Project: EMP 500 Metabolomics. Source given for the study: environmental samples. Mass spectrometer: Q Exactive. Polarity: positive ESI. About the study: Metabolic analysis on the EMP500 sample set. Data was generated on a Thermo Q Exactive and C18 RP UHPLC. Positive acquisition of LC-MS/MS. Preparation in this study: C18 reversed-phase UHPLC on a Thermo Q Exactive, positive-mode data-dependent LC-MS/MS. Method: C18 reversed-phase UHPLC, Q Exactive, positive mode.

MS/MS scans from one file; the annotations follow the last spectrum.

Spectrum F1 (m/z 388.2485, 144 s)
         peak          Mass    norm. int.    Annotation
            1       67.0546            44       C5H7+
            2      109.1012           321      C8H13+
            3      228.1019            48  C14H14NO2+
            4      230.1183            41  C14H16NO2+
            5      243.1981           182   C17H25N+•
            6      246.1486            82  C15H20NO2+
            7      274.1436            69  C16H20NO3+
            8      282.1487            75
            9      301.2022            50 C19H27NO2+•
           10      302.2106           279 C19H28NO2+ loss of C4H6O2
           11      328.2266           111 C21H30NO2+ loss of C2H4O2
           12      330.2062           222 C20H28NO3+ loss of C3H6O
           13      338.2112           164 C22H28NO2+ loss of CH6O2
           14      356.2221           288 C22H30NO3+ loss of CH4O
           15      369.1671           146
           16      370.1714            87
           17      370.2393           241 C23H32NO3+ loss of H2O
           18      388.2496           999 C23H34NO4+ (precursor)
Spectrum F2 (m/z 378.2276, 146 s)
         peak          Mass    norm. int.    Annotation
            1       69.0702           289       C5H9+
            2       85.0648           234      C5H9O+
            3       93.0698           248       C7H9+
            4       95.0854           231      C7H11+
            5      131.0856           347     C10H11+
            6      143.0855           322     C11H11+
            7      145.1011           244     C11H13+
            8      159.0809           240    C11H11O+
            9      169.1010           399     C13H13+
           10      171.1168           999     C13H15+
           11      181.1011           606     C14H13+
           12      183.1169           425     C14H15+
           13      195.1168           326     C15H15+
           14      199.1114           253    C14H15O+
           15      237.1638           333     C18H21+
           16      283.1688           329 C19H23O2+ loss of C2H9NO3
           17      360.2181           292 C21H30NO4+ loss of H2O
           18      378.2288           236 C21H32NO5+ (precursor)
Spectrum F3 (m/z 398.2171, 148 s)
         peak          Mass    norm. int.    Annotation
            1       95.0858            99      C7H11+
            2      109.1012           999      C8H13+
            3      110.1047           162
            4      131.0856           167     C10H11+
            5      143.0854           113     C11H11+
            6      145.1012           121     C11H13+
            7      181.1014           106     C14H13+
            8      183.1167           117     C14H15+
            9      195.1171           102     C15H15+
           10      237.1636           153     C18H21+
           11      265.1585           183    C19H21O+
           12      283.1689           639   C19H23O2+
           13      293.1543            99
           14      301.1793           767 C19H25O3+ loss of CH7NO4
           15      311.1638           211
           16      329.1742           413
           17      347.1856            96
           18      363.1802           104 C20H27O6+ loss of H2O + NH3
Spectrum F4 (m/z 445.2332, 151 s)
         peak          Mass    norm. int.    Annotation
            1      172.1122           172    C12H14N+
            2      245.0924           154 C13H13N2O3+
            3      247.1076           137 C13H15N2O3+
            4      259.1078           190 C14H15N2O3+
            5      275.1387           158 C15H19N2O3+
            6      285.1229           213 C16H17N2O3+
            7      287.1384           324 C16H19N2O3+
            8      288.1480           242 C16H20N2O3+•
            9      299.1389           128 C17H19N2O3+
           10      303.1333           868 C16H19N2O4+
           11      371.1600           195 C20H23N2O5+ loss of C4H10O
           12      381.2179           145 C23H29N2O3+ loss of CH2O2 + H2O
           13      383.2351           141 C23H31N2O3+ loss of CH2O3
           14      399.2278           181 C23H31N2O4+ loss of CH2O2
           15      410.1952           141 C24H28NO5+ loss of H2O + NH3
           16      427.2223           999 C24H31N2O5+ loss of H2O
           17      428.2255           138
           18      445.2328           825 C24H33N2O6+ (precursor)
Spectrum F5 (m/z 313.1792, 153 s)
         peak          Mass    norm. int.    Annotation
            1       81.0698           233       C6H9+
            2      105.0699           343       C8H9+
            3      107.0855           232      C8H11+
            4      119.0853           225      C9H11+
            5      123.0803           472     C8H11O+
            6      131.0857           306     C10H11+
            7      133.1012           308     C10H13+
            8      143.0854           999     C11H11+
            9      145.1012           844     C11H13+
           10      161.0959           477    C11H13O+
           11      171.0805           483    C12H11O+
           12      173.0961           521    C12H13O+
           13      183.1165           331     C14H15+
           14      189.0910           730   C12H13O2+
           15      239.1800           280 C18H23+ loss of C2H2O3
           16      267.1738           475 C19H23O+ loss of CH2O2
           17      295.1693           566 C20H23O2+ loss of H2O
           18      313.1787           862 C20H25O3+ (precursor)
Spectrum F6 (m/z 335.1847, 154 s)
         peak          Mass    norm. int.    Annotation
            1       81.0700           117       C6H9+
            2       95.0855           612      C7H11+
            3      109.1012           118      C8H13+
            4      131.0856           114     C10H11+
            5      147.0804            74    C10H11O+
            6      175.0754           234   C11H11O2+
            7      205.0859           159   C12H13O3+
            8      225.1638            90     C17H21+
            9      231.1015           102   C14H15O3+
           10      243.1741           178 C17H23O+ loss of C2H4O4
           11      253.1586           190 C18H21O+ loss of CH6O4
           12      271.1689           523 C18H23O2+ loss of CH2O2 + H2O
           13      281.1530            88 C19H21O2+ loss of 3 H2O
           14      289.1793           348 C18H25O3+ loss of CH2O2
           15      299.1635           999 C19H23O3+ loss of 2 H2O
           16      300.1666            98
           17      317.1745           313 C19H25O4+ loss of H2O
           18      335.1848           523 C19H27O5+ (precursor)
Spectrum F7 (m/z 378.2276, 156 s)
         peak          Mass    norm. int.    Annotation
            1      124.0757           119    C7H10NO+
            2      131.0854           162     C10H11+
            3      143.0856           178     C11H11+
            4      145.1012           133     C11H13+
            5      169.1012           123     C13H13+
            6      172.1120           371    C12H14N+
            7      183.1171           123     C14H15+
            8      184.1119           134    C13H14N+
            9      190.1227           222   C12H16NO+
           10      200.1069           144   C13H14NO+
           11      218.1179           157  C13H16NO2+
           12      265.1586           121    C19H21O+
           13      296.2005           143 C20H26NO+ loss of CH6O4
           14      324.1960           368 C21H26NO2+ loss of 3 H2O
           15      342.2066           617 C21H28NO3+ loss of 2 H2O
           16      360.2173           999 C21H30NO4+ loss of H2O
           17      361.2201           127
           18      378.2304           145 C21H32NO5+ (precursor)
Spectrum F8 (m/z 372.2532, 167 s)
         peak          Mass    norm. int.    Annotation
            1      109.1012            23
            2      152.0706            39   C8H10NO2+
            3      204.1021            28  C12H14NO2+
            4      246.1487           116  C15H20NO2+
            5      354.2430           666 C23H32NO2+ loss of H2O
            6      355.2464           110
            7      372.2536           999 C23H34NO3+ (precursor)
Spectrum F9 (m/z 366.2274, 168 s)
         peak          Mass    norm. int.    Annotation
            1      105.0699           323       C8H9+
            2      111.0804           147     C7H11O+
            3      129.0698           294      C10H9+
            4      131.0855           276     C10H11+
            5      133.1012           999     C10H13+
            6      143.0856           389     C11H11+
            7      145.1012           288     C11H13+
            8      161.0962           729    C11H13O+
            9      161.1324           282     C12H17+
           10      169.1012           182     C13H13+
           11      171.1168           839     C13H15+
           12      183.1168           509     C14H15+
           13      189.1274           340    C13H17O+
           14      239.1793           260     C18H23+
           15      267.1740           373 C19H23O+ loss of CH9NO4
           16      285.1844           304 C19H25O2+ loss of CH7NO3
           17      295.1686           289 C20H23O2+ loss of H9NO3
           18      313.1791           220 C20H25O3+ loss of 2 H2O + NH3
Spectrum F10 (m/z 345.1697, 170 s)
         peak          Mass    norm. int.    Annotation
            1       81.0700           548       C6H9+
            2       93.0699           490       C7H9+
            3      105.0698           543       C8H9+
            4      131.0856           895     C10H11+
            5      143.0856           762     C11H11+
            6      145.1012           713     C11H13+
            7      169.1012           525     C13H13+
            8      183.1169           632     C14H15+
            9      189.0910           804   C12H13O2+
           10      195.1170           468     C15H15+
           11      225.1638           496     C17H21+
           12      235.1481           730     C18H19+
           13      253.1586           677 C18H21O+ loss of C2H4O4
           14      271.1688           512 C18H23O2+ loss of C2H2O3
           15      273.1844           711 C18H25O2+ loss of C2O3
           16      281.1532           999 C19H21O2+ loss of CH2O2 + H2O
           17      327.1591           512 C20H23O4+ loss of H2O
           18      345.1694           507 C20H25O5+ (precursor)
Spectrum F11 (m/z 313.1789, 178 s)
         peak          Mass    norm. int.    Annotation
            1       69.0701           251       C5H9+
            2      105.0699           316       C8H9+
            3      129.0698           224      C10H9+
            4      131.0855           304     C10H11+
            5      133.1011           529     C10H13+
            6      143.0855           431     C11H11+
            7      145.1011           273     C11H13+
            8      155.0855           336     C12H11+
            9      161.0961           379    C11H13O+
           10      169.1011           347     C13H13+
           11      171.1168           477     C13H15+
           12      183.1168           999     C14H15+
           13      239.1793           721 C18H23+ loss of C2H2O3
           14      249.1636           316 C19H21+ loss of CH2O2 + H2O
           15      267.1739           497 C19H23O+ loss of CH2O2
           16      285.1843           383 C19H25O2+ loss of CO
           17      295.1685           400 C20H23O2+ loss of H2O
           18      313.1789           421 C20H25O3+ (precursor)
Spectrum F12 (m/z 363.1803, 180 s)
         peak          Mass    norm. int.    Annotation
            1      131.0855           560     C10H11+
            2      143.0855           422     C11H11+
            3      151.0754           447    C9H11O2+
            4      159.0805           330    C11H11O+
            5      161.0961           194    C11H13O+
            6      169.1011           458     C13H13+
            7      181.1011           354     C14H13+
            8      183.1168           191     C14H15+
            9      195.1168           229     C15H15+
           10      225.1638           368     C17H21+
           11      235.1480           617     C18H19+
           12      237.1637           534     C18H21+
           13      253.1585           675    C18H21O+
           14      263.1426           341    C19H19O+
           15      281.1531           999 C19H21O2+ loss of CH6O4
           16      299.1634           228 C19H23O3+ loss of CH2O2 + H2O
           17      309.1477           815 C20H21O3+ loss of 3 H2O
           18      327.1588           457 C20H23O4+ loss of 2 H2O
Spectrum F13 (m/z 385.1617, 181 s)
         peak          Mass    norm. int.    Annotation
            1      323.1613            67 C19H24NaO3+ loss of CH2O3
            2      349.1412            86
            3      354.2430            39
            4      367.1518           871 C20H24NaO5+ loss of H2O
            5      368.1551           104
            6      385.1623           999 C20H26NaO6+ (precursor)
Spectrum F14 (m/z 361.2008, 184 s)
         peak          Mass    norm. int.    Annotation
            1      111.0804           358     C7H11O+
            2      125.0961           610     C8H13O+
            3      131.0855           795     C10H11+
            4      143.0855           341     C11H11+
            5      145.1012           562     C11H13+
            6      159.0805           688    C11H11O+
            7      159.1168           469     C12H15+
            8      181.1012           500     C14H13+
            9      183.1168           322     C14H15+
           10      195.1168           360     C15H15+
           11      237.1637           534     C18H21+
           12      255.1741           393    C18H23O+
           13      265.1583           570 C19H21O+ loss of C2H8O4
           14      283.1688           999 C19H23O2+ loss of C2H6O3
           15      293.1530           373 C20H21O2+ loss of CH8O3
           16      301.1790           546 C19H25O3+ loss of C2H4O2
           17      311.1633           826 C20H23O3+ loss of CH6O2
           18      329.1742           589 C20H25O4+ loss of CH4O
Spectrum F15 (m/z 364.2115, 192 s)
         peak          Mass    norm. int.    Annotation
            1       69.0701           442       C5H9+
            2       81.0700           718       C6H9+
            3       95.0855           544      C7H11+
            4      125.0961           530     C8H13O+
            5      131.0855           729     C10H11+
            6      143.0855           505     C11H11+
            7      145.1012           440     C11H13+
            8      159.0805           503    C11H11O+
            9      161.0961           430    C11H13O+
           10      169.1011           410     C13H13+
           11      237.1638           524     C18H21+
           12      249.1639           436     C19H21+
           13      265.1584           608 C19H21O+ loss of CH9NO4
           14      281.1533           658 C19H21O2+ loss of CH9NO3
           15      283.1687           844 C19H23O2+ loss of CH7NO3
           16      301.1790           560 C19H25O3+ loss of CH5NO2
           17      311.1634           550 C20H23O3+ loss of 2 H2O + NH3
           18      329.1743           999 C20H25O4+ loss of H2O + NH3
Spectrum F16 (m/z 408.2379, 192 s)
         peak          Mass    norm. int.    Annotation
            1      131.0856           270     C10H11+
            2      133.1012           264     C10H13+
            3      143.0856           332     C11H11+
            4      145.1012           261     C11H13+
            5      161.0961           261    C11H13O+
            6      169.1013           279     C13H13+
            7      171.1169           375     C13H15+
            8      173.0962           220    C12H13O+
            9      181.1012           190     C14H13+
           10      183.1169           366     C14H15+
           11      199.1116           214    C14H15O+
           12      207.1169           217     C16H15+
           13      211.1118           189    C15H15O+
           14      230.1176           399  C14H16NO2+
           15      249.1638           284     C19H21+
           16      267.1738           579    C19H23O+
           17      295.1686           999   C20H23O2+
           18      313.1789           405 C20H25O3+ loss of C2H9NO3
Spectrum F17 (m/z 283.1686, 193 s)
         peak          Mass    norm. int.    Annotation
            1       83.0856           200      C6H11+
            2       85.0285           196     C4H5O2+
            3      107.0855           461      C8H11+
            4      125.0961           999     C8H13O+
            5      131.0856           205     C10H11+
            6      139.0753           123    C8H11O2+
            7      141.0546           217
            8      145.1012           193     C11H13+
            9      149.0598           272     C9H9O2+
           10      159.1168           130     C12H15+
           11      181.1013           130     C14H13+
           12      181.1224           361   C11H17O2+
           13      195.1169           119 C15H15+ loss of C4H8O2
           14      205.1223           165 C13H17O2+ loss of C6H6
           15      223.1324           533
           16      237.1637           220 C18H21+ loss of CH2O2
           17      265.1585           140 C19H21O+ loss of H2O
           18      283.1691           572 C19H23O2+ (precursor)
Spectrum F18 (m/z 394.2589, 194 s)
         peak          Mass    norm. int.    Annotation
            1       74.0603           392     C3H8NO+
            2       81.0700           386       C6H9+
            3       93.0700           353       C7H9+
            4       95.0855           474      C7H11+
            5      105.0699           370       C8H9+
            6      131.0855           422     C10H11+
            7      143.0856           444     C11H11+
            8      145.1012           496     C11H13+
            9      169.1012           331     C13H13+
           10      173.0962           493    C12H13O+
           11      181.1013           319     C14H13+
           12      183.1169           348     C14H15+
           13      195.1167           348     C15H15+
           14      281.1532           405   C19H21O2+
           15      295.1687           741 C20H23O2+ loss of C2H13NO3
           16      299.1633           432 C19H23O3+ loss of C3H13NO2
           17      313.1792           736 C20H25O3+ loss of C2H11NO2
           18      394.2589           999 C22H36NO5+ (precursor)
Spectrum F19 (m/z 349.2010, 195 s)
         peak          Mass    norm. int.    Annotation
            1       95.0855           169      C7H11+
            2      105.0699           106       C8H9+
            3      131.0855           115     C10H11+
            4      143.0856           184     C11H11+
            5      145.0648           740     C10H9O+
            6      145.1012           107     C11H13+
            7      171.0805           313    C12H11O+
            8      183.1170           108     C14H15+
            9      189.0910           320   C12H13O2+
           10      239.1068           138
           11      239.1794           284     C18H23+
           12      249.1636           168     C19H21+
           13      267.1740           410 C19H23O+ loss of CH6O4
           14      285.1843           129 C19H25O2+ loss of CH2O2 + H2O
           15      295.1687           301 C20H23O2+ loss of 3 H2O
           16      313.1791           999 C20H25O3+ loss of 2 H2O
           17      314.1826           113
           18      331.1902           106 C20H27O4+ loss of H2O
Spectrum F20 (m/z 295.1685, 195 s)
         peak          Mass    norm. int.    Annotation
            1      105.0699           171       C8H9+
            2      107.0855           115      C8H11+
            3      131.0856           195     C10H11+
            4      143.0856           295     C11H11+
            5      145.0648           432     C10H9O+
            6      145.1013           125     C11H13+
            7      155.0856           129     C12H11+
            8      169.1012           153     C13H13+
            9      171.0805           247    C12H11O+
           10      193.1012           129     C15H13+
           11      207.1168           143 C16H15+ loss of C4H8O2
           12      225.1276           164 C16H17O+ loss of C4H6O
           13      239.1067           393 C16H15O2+ loss of C4H8
           14      239.1794           316 C18H23+ loss of C2O2
           15      249.1637           573 C19H21+ loss of CH2O2
           16      267.1740           574 C19H23O+ loss of CO
           17      277.1581           145 C20H21O+ loss of H2O
           18      295.1687           999 C20H23O2+ (precursor)

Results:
F1 (388.2485): Tentative composition C23H34NO4+.
F2 (378.2276): The ion is C21H32NO5+.
F3 (398.2171): C20H32NO7+; most likely C20H28O7 as [M+NH4]+. No structure assigned. (p = 0.99)
F4 (445.2332): The ion is C24H33N2O6+. (p = 0.96)
F5 (313.1792): The ion is C20H25O3+. (p = 1.00)
F6 (335.1847): The ion is C19H27O5+. (p = 0.99)
F7 (378.2276): C21H32NO5+; most likely C21H31NO5 as [M+H]+. No structure assigned.
Possible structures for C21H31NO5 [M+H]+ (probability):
- 0.16 CC(=NO)C1CCC2(O)C3=CC(=O)C4CC(O)C(O)CC4(C)C3CCC12C
- 0.05 CC(=O)C1CCC2(O)C3=CC(=NO)C4CC(O)C(O)CC4(C)C3CCC12C
- 0.79 not listed
F8 (372.2532): C23H34NO3+; most likely C23H33NO3 as [M+H]+. No structure assigned. (p = 0.91)
F9 (366.2274): C20H32NO5+; most likely C20H28O5 as [M+NH4]+. No structure assigned.
F10 (345.1697): The ion is C20H25O5+.
F11 (313.1789): The ion is C20H25O3+. (p = 0.99)
F12 (363.1803): C20H27O6+; most likely C20H26O6 as [M+H]+. No structure assigned.
F13 (385.1617): C20H26NaO6+; most likely C20H26O6 as [M+Na]+. No structure assigned. (p = 0.96)
F14 (361.2008): The ion is C21H29O5+.
F15 (364.2115): C20H30NO5+; most likely C20H26O5 as [M+NH4]+. No structure assigned.
F16 (408.2379): The ion is C22H34NO6+. (p = 1.00)
F17 (283.1686): The ion is C19H23O2+.
F18 (394.2589): The ion is C22H36NO5+.
F19 (349.2010): C20H29O5+; most likely C20H28O5 as [M+H]+. No structure assigned.
F20 (295.1685): The ion is C20H23O2+.
